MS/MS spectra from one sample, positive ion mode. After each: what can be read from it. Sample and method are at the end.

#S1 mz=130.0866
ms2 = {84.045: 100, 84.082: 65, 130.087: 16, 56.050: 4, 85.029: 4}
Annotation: Composition C6H12NO2+; not identified further. May be an in-source fragment. (p = 1.00). RT = 15 s.
Peaks: 130.087: C6H12NO2+ precursor; 84.082: C5H10N+ loss of CH2O2; 84.045: C4H6NO+ loss of C2H6O; 56.050: C3H6N+ loss of C3H6O2

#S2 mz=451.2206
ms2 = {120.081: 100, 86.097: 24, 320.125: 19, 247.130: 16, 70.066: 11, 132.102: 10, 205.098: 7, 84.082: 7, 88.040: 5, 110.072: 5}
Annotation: Ion C21H31N4O7+, likely [M+H]+ of C21H30N4O7; structure open. (p = 0.99). RT = 139 s.
Possible structures for C21H30N4O7 [M+H]+ (probability): CCC(C)C(NC(=O)C(CC(=O)O)NC(=O)CNC(=O)C(N)Cc1ccccc1)C(=O)O (in silico) 0.12; CC(C)CC(NC(=O)C(CC(=O)O)NC(=O)CNC(=O)C(N)Cc1ccccc1)C(=O)O (in silico) 0.03; other 0.85
Peaks: 320.125: C15H18N3O5+; 247.130: C10H19N2O5+; 205.098: C11H13N2O2+; 132.102: C6H14NO2+; 120.081: C8H10N+; 110.072: C5H8N3+; 88.040: C3H6NO2+; 86.097: C5H12N+; 84.082: C5H10N+; 70.066: C4H8N+

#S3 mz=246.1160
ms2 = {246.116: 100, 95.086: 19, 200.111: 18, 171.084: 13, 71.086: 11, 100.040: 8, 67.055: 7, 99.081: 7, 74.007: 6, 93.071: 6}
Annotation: Composition C11H20NO3S+; not identified further. (p = 0.92). RT = 145 s.
Peaks: 246.116: C11H20NO3S+ precursor; 200.111: C10H18NOS+ loss of CH2O2; 171.084: C9H15OS+ loss of C2H5NO2; 100.040: C4H6NO2+; 99.081: C6H11O+; 95.086: C7H11+; 93.071: C7H9+; 74.007: C2H4NS+; 71.086: C5H11+; 67.055: C5H7+

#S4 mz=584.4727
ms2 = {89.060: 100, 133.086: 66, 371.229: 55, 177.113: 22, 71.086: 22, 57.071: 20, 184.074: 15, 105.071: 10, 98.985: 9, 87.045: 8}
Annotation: Composition C30H66NO9+; not identified further. (p = 0.97). RT = 195 s.
Peaks: 371.229: C16H35O9+; 184.074: C9H12O4+•; 177.113: C8H17O4+; 133.086: C6H13O3+; 105.071: C8H9+; 89.060: C4H9O2+; 87.045: C4H7O2+; 71.086: C5H11+; 57.071: C4H9+

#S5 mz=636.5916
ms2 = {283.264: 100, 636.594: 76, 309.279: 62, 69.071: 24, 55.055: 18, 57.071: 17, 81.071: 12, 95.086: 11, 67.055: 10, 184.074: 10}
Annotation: Formula only (level 4): ion C40H78NO4+; adduct uncertain. RT = 246 s.
Peaks: 636.594: C40H78NO4+ precursor; 309.279: C20H37O2+; 283.264: C18H35O2+; 95.086: C7H11+; 81.071: C6H9+; 69.071: C5H9+; 67.055: C5H7+; 57.071: C4H9+; 55.055: C4H7+

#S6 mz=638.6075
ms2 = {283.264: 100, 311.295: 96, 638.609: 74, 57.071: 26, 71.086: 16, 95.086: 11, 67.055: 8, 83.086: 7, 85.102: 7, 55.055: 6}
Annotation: Composition C40H80NO4+; not identified further. (p = 0.95). RT = 259 s.
Peaks: 638.609: C40H80NO4+ precursor; 311.295: C20H39O2+; 283.264: C18H35O2+; 95.086: C7H11+; 85.102: C6H13+; 83.086: C6H11+; 71.086: C5H11+; 67.055: C5H7+; 57.071: C4H9+; 55.055: C4H7+

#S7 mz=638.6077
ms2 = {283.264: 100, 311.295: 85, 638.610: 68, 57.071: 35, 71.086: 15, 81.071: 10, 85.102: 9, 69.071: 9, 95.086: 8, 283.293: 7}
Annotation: Composition C40H80NO4+; not identified further. (p = 0.95). RT = 281 s.
Peaks: 638.610: C40H80NO4+ precursor; 311.295: C20H39O2+; 283.264: C18H35O2+; 95.086: C7H11+; 85.102: C6H13+; 81.071: C6H9+; 71.086: C5H11+; 69.071: C5H9+; 57.071: C4H9+

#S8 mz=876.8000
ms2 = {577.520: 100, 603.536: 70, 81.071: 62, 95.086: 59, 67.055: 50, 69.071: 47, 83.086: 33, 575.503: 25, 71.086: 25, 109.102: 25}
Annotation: Composition C55H106NO6+; not identified further. (p = 1.00). RT = 330 s.
Peaks: 603.536: C39H71O4+; 577.520: C37H69O4+; 109.102: C8H13+; 95.086: C7H11+; 83.086: C6H11+; 81.071: C6H9+; 71.086: C5H11+; 69.071: C5H9+; 67.055: C5H7+

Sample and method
Species: Mus musculus
MS platform: Q Exactive Plus
Treatment: influenza A virus infection
Extract: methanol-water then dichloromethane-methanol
Latitude and longitude as deposited: 35.19 N, 97.44 W
Health: influenza
Method: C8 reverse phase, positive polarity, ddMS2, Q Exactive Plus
Material: lung tissue
Study: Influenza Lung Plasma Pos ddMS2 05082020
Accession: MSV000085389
